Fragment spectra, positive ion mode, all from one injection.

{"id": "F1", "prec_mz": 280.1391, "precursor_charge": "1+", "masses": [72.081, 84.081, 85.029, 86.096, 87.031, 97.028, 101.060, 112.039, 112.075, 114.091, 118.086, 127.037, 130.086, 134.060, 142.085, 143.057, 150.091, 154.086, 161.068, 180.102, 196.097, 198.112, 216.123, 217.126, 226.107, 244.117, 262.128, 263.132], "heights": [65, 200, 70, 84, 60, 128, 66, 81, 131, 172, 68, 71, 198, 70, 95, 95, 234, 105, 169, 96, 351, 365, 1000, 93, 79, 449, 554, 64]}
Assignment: Main product ions: 262.128 C11H20NO6+, 216.123 C10H18NO4+. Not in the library, but it fragments like a known compound (CC(C)(C)C(N)C(=O)OCC(=O)C(O)C(O)C(O)CO) offset by -14.0157 = -CH2. (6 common, 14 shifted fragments) Ion C11H22NO7+, neutral C11H21NO7. Treat the relationship as a lead only. Eluted at 17 s.

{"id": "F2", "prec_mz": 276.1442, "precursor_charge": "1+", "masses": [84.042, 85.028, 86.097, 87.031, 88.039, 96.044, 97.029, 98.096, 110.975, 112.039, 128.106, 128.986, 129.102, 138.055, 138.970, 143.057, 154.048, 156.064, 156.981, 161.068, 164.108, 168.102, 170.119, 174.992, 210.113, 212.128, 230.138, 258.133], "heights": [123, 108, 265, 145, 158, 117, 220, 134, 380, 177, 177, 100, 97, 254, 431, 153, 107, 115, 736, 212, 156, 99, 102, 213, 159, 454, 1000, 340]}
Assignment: Peaks explained: 230.138 C11H20NO4+, 212.128 C11H18NO3+. Composition C12H22NO6+; not identified further. Class: Carboxylic acids and derivatives. Estimated probability 0.99. Eluted at 21 s.
Structure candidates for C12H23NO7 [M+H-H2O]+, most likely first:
- 0.30 CC(C)CC(NC(C=O)C(O)C(O)C(O)CO)C(=O)O
- 0.06 CC(C)CC(NCC(=O)C(O)C(O)C(O)CO)C(=O)O
- 0.64 something else

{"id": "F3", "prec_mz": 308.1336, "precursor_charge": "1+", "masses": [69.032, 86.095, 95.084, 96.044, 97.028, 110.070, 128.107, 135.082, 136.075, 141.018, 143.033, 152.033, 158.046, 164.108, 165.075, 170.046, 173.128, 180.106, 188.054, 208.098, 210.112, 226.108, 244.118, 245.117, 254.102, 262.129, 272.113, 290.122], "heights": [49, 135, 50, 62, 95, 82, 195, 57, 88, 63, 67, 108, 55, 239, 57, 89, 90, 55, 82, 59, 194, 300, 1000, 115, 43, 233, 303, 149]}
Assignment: Fragments: 290.122 C12H20NO7+, 272.113 C12H18NO6+, 262.129 C11H20NO6+, 244.118 C11H18NO5+, 210.112 C11H16NO3+, 128.107 C7H14NO+. Ion C12H22NO8+, likely [M+H]+ of C12H21NO8; structure open. Class: Carboxylic acids and derivatives. Estimated probability 0.94. Eluted at 23 s.
Structure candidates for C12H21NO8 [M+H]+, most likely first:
- 0.17 CC(C)CC(NC(=O)C1OC(O)C(O)C(O)C1O)C(=O)O (in silico)
- 0.04 CC(C)CC(NC(=O)C(O)C(O)C(O)C(O)C=O)C(=O)O (in silico)
- 0.79 something else

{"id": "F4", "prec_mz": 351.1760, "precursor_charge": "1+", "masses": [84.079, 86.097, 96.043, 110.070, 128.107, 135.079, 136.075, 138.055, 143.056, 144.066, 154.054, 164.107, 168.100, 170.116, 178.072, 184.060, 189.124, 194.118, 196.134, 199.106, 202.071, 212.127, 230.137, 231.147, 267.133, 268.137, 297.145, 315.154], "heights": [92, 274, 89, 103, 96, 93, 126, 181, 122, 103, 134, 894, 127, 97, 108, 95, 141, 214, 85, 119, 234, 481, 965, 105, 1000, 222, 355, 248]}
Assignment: Peaks explained: 315.154 C14H23N2O6+, 267.133 C13H19N2O4+, 230.137 C11H20NO4+, 212.127 C11H18NO3+, 164.107 C10H14NO+, 86.097 C5H12N+. Ion C14H27N2O8+, likely [M+H]+ of C14H26N2O8; structure open. Class: Carboxylic acids and derivatives. Estimated probability 0.98. Eluted at 24 s.
Structure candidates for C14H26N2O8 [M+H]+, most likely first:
- 0.10 CC(C)CC(NCC(=O)C(O)C(O)C(O)CO)C(=O)NCC(=O)O (in silico)
- 0.04 CCC(C)C(NCC(=O)C(O)C(O)C(O)CO)C(=O)NCC(=O)O (in silico)
- 0.86 something else

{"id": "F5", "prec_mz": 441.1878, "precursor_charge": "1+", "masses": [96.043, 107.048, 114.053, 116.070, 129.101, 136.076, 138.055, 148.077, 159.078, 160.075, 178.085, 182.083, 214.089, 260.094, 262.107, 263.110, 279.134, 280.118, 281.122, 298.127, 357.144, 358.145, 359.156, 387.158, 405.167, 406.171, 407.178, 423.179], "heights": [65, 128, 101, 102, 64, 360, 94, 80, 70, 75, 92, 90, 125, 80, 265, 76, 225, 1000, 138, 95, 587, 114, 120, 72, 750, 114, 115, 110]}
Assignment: Main product ions: 357.144 C19H21N2O5+, 280.118 C14H18NO5+. Ion C20H29N2O9+, likely [M+H]+ of C20H28N2O9; structure open. Estimated probability 0.94. Eluted at 34 s.
Structure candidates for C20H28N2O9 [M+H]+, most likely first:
- 0.07 O=C(CNC(Cc1ccc(O)cc1)C(=O)N1CCCC1C(=O)O)C(O)C(O)C(O)CO (in silico)
- 0.06 O=C(O)C1CCCN1C(=O)C(Cc1ccc(O)cc1)NCC1(O)OC(CO)C(O)C1O (in silico)
- 0.87 something else

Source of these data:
Species: Homo sapiens
MS platform: maXis
Preparation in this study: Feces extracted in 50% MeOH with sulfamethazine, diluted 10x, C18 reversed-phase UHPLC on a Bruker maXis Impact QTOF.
This injection: method: C18 RP-UHPLC, Bruker maXis Impact; material: feces; treatment: with buffer; clinical group: HIV infection with opioid and methamphetamine addiction; extract: 50% methanol
Dataset: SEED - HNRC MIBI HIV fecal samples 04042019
